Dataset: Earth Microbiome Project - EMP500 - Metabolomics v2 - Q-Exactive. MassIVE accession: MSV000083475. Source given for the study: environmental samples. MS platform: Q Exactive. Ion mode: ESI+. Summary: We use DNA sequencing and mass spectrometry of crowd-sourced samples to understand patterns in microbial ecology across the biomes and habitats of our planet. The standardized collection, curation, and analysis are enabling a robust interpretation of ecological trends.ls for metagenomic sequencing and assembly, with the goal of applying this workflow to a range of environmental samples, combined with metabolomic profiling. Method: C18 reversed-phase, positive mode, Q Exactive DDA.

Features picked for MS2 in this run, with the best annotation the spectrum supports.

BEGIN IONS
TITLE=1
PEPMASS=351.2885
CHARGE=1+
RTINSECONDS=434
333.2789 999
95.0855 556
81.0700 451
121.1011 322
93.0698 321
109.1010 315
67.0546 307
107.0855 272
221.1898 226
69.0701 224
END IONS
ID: Fragments: 333.2789 C22H37O2+, 109.1010 C8H13+, 95.0855 C7H11+, 93.0698 C7H9+, 81.0700 C6H9+, 67.0546 C5H7+. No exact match. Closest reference: 2,4,6-Tri-tert-butylphenol, CC(C)(C)c1cc(C(C)(C)C)c(O)c(C(C)(C)C)c1 ([M+H]+ 263.2369), shifted by +88.0524 (+C4H8O2). 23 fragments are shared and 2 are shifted. Formula C22H38O3, [M+H]+. Treat the relationship as a lead only.

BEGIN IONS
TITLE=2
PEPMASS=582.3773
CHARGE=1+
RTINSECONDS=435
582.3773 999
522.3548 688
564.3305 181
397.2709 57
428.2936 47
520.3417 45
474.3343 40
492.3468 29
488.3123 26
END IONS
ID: Unassigned.

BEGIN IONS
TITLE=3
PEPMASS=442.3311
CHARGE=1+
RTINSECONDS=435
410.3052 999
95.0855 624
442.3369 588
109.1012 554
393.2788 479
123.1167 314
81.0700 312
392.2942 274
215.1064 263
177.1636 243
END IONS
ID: Unknown.

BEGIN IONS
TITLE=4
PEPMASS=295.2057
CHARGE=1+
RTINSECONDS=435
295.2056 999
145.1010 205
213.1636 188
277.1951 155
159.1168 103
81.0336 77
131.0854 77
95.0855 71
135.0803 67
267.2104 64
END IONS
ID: Assigned ions: 277.1951 C21H25+, 213.1636 C16H21+, 145.1010 C11H13+. Composition C21H27O+; not identified further. (p = 1.00)

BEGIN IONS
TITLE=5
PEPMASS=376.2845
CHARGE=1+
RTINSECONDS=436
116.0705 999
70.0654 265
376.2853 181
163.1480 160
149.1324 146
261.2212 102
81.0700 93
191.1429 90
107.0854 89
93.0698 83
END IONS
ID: Assigned ions: 261.2212 C18H29O+, 163.1480 C12H19+, 149.1324 C11H17+, 116.0705 C5H10NO2+, 81.0700 C6H9+, 70.0654 C4H8N+. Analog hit: FA 18:3 amide of norvaline | [M+H]+ | delta -2.0157 | -H2. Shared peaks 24, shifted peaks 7. That gives C23H37NO3 ([M+H]+). Most simply two fewer hydrogens (one more ring or double bond), position undetermined. The link is tentative.

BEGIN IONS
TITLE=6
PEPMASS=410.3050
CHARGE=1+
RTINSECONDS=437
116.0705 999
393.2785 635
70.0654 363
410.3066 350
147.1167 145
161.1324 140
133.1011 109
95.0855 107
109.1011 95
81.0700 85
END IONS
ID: Assigned ions: 393.2785 C27H37O2+, 116.0705 C5H10NO2+. Composition C27H40NO2+; not identified further. (p = 0.98)

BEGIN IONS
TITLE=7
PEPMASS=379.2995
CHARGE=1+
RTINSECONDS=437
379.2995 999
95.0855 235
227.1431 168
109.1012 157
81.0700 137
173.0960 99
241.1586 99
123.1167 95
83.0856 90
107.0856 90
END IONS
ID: Main product ions: 227.1431 C16H19O+, 109.1012 C8H13+, 95.0855 C7H11+, 81.0700 C6H9+. Ion formula probably C27H39O+. (p = 0.86)

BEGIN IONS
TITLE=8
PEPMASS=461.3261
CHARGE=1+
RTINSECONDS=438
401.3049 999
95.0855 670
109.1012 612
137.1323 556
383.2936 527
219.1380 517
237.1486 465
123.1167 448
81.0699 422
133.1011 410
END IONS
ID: Main product ions: 401.3049 C26H41O3+, 95.0855 C7H11+. Composition C28H45O5+; not identified further. Class: Prenol lipids. (p = 1.00)

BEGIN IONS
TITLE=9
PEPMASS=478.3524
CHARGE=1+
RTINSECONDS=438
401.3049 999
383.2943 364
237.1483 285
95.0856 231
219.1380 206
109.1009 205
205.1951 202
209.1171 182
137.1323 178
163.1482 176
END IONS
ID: Assigned ions: 401.3049 C26H41O3+, 383.2943 C26H39O2+. Composition C28H48NO5+; not identified further. (p = 1.00)

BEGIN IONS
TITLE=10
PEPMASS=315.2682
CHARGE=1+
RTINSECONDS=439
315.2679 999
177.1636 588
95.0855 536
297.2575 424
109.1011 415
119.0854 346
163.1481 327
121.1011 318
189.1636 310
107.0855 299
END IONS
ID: Fragments: 297.2575 C22H33+, 177.1636 C13H21+, 95.0855 C7H11+. Composition C22H35O+; not identified further. Class: Steroids and steroid derivatives. (p = 1.00)

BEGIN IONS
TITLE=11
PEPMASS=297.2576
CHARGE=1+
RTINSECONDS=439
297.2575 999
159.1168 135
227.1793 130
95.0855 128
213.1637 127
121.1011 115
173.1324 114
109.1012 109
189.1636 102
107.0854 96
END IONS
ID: Fragment formulas: 227.1793 C17H23+, 213.1637 C16H21+, 173.1324 C13H17+, 159.1168 C12H15+, 109.1012 C8H13+, 95.0855 C7H11+. Composition C22H33+; not identified further. (p = 0.92)

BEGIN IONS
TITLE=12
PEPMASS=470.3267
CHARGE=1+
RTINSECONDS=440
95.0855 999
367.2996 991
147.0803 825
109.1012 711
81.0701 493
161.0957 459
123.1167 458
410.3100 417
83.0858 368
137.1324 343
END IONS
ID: Fragments: 367.2996 C26H39O+, 147.0803 C10H11O+, 95.0855 C7H11+. Ion formula probably C29H44NO4+. (p = 0.83)

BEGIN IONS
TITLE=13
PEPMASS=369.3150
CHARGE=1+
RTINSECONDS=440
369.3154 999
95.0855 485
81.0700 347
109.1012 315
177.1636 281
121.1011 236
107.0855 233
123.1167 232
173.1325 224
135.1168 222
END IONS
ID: Peaks explained: 95.0855 C7H11+, 81.0700 C6H9+. Composition C26H41O+; not identified further. (p = 0.99)

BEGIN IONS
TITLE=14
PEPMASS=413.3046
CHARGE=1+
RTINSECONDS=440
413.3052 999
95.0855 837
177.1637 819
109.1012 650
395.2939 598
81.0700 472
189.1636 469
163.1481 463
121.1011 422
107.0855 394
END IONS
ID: Peaks explained: 395.2939 C27H39O2+, 177.1637 C13H21+, 109.1012 C8H13+, 95.0855 C7H11+. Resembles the [M+H]+ spectrum of Betulonic acid (C=C(C)C1CCC2(C(=O)O)CCC3(C)C(CCC4C5(C)CCC(=O)C(C)(C)C5CCC43C)C12, m/z 455.3520); the precursor differs by -C3H6. (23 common, 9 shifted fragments) So [M+H]+ of C27H40O3. The scaffold is a hypothesis.

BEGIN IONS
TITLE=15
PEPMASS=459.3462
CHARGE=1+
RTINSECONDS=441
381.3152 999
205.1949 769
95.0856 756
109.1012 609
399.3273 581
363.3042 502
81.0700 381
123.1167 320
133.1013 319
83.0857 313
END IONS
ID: Main product ions: 381.3152 C27H41O+, 205.1949 C15H25+, 109.1012 C8H13+, 95.0856 C7H11+. C29H47O4+; most likely C29H46O4 as [M+H]+. No structure assigned. Class: Prenol lipids. (p = 0.73)

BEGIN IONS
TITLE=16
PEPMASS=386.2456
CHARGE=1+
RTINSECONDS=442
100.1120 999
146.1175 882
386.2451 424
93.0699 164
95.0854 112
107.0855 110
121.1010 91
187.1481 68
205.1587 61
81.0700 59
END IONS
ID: Composition C25H33NNaO+; not identified further. This ion alone may not settle the call. (p = 0.93)

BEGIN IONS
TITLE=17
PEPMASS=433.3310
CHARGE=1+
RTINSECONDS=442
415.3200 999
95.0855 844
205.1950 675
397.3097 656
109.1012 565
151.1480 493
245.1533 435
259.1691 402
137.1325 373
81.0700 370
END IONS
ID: Assigned ions: 415.3200 C27H43O3+, 95.0855 C7H11+. Composition C27H45O4+; not identified further. (p = 0.99)

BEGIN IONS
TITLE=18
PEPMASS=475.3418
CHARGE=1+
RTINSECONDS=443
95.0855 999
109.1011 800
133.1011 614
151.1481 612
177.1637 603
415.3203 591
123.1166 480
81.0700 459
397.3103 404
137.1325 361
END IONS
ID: Fragment formulas: 177.1637 C13H21+, 151.1481 C11H19+, 109.1011 C8H13+, 95.0855 C7H11+. Composition C29H47O5+; not identified further. (p = 1.00)

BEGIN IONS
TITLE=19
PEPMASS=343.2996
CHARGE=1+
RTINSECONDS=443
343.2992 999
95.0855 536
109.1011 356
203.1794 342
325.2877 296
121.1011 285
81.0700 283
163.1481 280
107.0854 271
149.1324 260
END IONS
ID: Peaks explained: 203.1794 C15H23+, 109.1011 C8H13+, 95.0855 C7H11+. Level 3: related to the [M+H-H2O]+ ion of 24(S)-hydroxycholesterol, CC(C)C(O)CCC(C)C1CCC2C3CC=C4CC(O)CCC4(C)C3CCC12C, with -C3H6 (-42.0470 Da). 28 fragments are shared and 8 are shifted. That gives C24H39O+. The scaffold is a hypothesis.

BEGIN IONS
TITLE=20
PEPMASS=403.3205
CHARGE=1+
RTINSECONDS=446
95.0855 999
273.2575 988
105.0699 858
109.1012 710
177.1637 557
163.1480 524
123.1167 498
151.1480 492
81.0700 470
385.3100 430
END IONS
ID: Fragments: 273.2575 C20H33+, 109.1012 C8H13+, 105.0699 C8H9+, 95.0855 C7H11+. Composition C26H43O3+; not identified further. (p = 1.00)

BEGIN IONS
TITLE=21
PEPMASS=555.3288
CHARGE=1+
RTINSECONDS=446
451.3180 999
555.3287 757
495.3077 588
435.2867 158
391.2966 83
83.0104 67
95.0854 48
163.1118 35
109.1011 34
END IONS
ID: Peaks explained: 495.3077 C29H44NaO5+, 451.3180 C28H44NaO3+, 435.2867 C27H40NaO3+, 391.2966 C26H40NaO+, 95.0854 C7H11+, 83.0104 C2H4NaO2+. C31H48NaO7+; most likely C31H48O7 as [M+Na]+. No structure assigned. Class: Steroids and steroid derivatives. (p = 0.99)

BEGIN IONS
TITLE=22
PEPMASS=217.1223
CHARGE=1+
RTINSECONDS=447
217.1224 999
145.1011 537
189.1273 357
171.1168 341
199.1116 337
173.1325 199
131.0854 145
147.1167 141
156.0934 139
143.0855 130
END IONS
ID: Main product ions: 199.1116 C14H15O+, 189.1273 C13H17O+, 173.1325 C13H17+, 171.1168 C13H15+, 145.1011 C11H13+, 131.0854 C10H11+. Composition C14H17O2+; not identified further. (p = 1.00)

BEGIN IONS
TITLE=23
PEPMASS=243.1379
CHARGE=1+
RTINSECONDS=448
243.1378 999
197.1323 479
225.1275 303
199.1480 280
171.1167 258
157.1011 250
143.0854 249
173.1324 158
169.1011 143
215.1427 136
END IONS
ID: Main product ions: 225.1275 C16H17O+, 199.1480 C15H19+, 197.1323 C15H17+, 171.1167 C13H15+. Composition C16H19O2+; not identified further. (p = 1.00)

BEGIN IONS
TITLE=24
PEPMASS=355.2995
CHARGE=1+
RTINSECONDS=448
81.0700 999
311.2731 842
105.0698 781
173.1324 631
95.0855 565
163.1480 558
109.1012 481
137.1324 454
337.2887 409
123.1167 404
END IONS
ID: Fragment formulas: 311.2731 C23H35+, 105.0698 C8H9+, 81.0700 C6H9+. Composition C25H39O+; not identified further. (p = 1.00)

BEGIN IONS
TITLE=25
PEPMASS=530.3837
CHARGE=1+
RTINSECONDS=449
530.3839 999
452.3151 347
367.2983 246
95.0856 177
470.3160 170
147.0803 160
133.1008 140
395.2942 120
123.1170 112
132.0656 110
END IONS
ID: Composition C32H52NO5+; not identified further. (p = 0.99)

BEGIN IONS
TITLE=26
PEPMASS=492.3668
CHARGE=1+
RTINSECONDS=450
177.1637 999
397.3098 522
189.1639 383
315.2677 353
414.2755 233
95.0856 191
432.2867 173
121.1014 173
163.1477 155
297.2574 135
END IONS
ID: Fragments: 397.3098 C27H41O2+, 315.2677 C22H35O+, 189.1639 C14H21+, 177.1637 C13H21+, 163.1477 C12H19+, 95.0856 C7H11+. C29H50NO5+; most likely C29H46O5 as [M+NH4]+. No structure assigned. (p = 0.96)

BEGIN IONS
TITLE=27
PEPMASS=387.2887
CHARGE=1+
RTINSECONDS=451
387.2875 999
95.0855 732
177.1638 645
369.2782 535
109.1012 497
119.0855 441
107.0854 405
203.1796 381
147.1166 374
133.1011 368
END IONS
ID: Main product ions: 177.1638 C13H21+, 119.0855 C9H11+, 109.1012 C8H13+, 95.0855 C7H11+. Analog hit: Obeticholic acid | CCC1C(O)C2C3CCC(C(C)CCC(=O)O)C3(C)CCC2C2(C)CCC(O)CC12 | [M+H-2H2O]+ | delta +1.9793 | +O -CH2. (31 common, 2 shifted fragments) That gives C25H39O3+. The scaffold is a hypothesis.

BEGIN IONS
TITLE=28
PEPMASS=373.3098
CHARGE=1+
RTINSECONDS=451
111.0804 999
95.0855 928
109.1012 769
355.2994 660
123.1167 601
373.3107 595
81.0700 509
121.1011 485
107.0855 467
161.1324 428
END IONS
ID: Fragments: 111.0804 C7H11O+, 95.0855 C7H11+. Composition C25H41O2+; not identified further. (p = 1.00)

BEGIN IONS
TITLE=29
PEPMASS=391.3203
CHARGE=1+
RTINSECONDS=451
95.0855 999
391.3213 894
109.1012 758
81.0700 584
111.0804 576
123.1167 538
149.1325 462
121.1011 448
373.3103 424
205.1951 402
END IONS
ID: Assigned ions: 111.0804 C7H11O+, 109.1012 C8H13+, 95.0855 C7H11+, 81.0700 C6H9+. Composition C25H43O3+; not identified further. (p = 0.99)

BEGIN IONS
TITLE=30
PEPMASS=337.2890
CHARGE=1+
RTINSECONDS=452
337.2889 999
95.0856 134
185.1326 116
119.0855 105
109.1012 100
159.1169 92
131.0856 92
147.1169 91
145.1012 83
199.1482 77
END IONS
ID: Fragment formulas: 185.1326 C14H17+, 159.1169 C12H15+, 131.0856 C10H11+, 119.0855 C9H11+, 109.1012 C8H13+, 95.0856 C7H11+. Ion formula probably C25H37+. (p = 0.53)
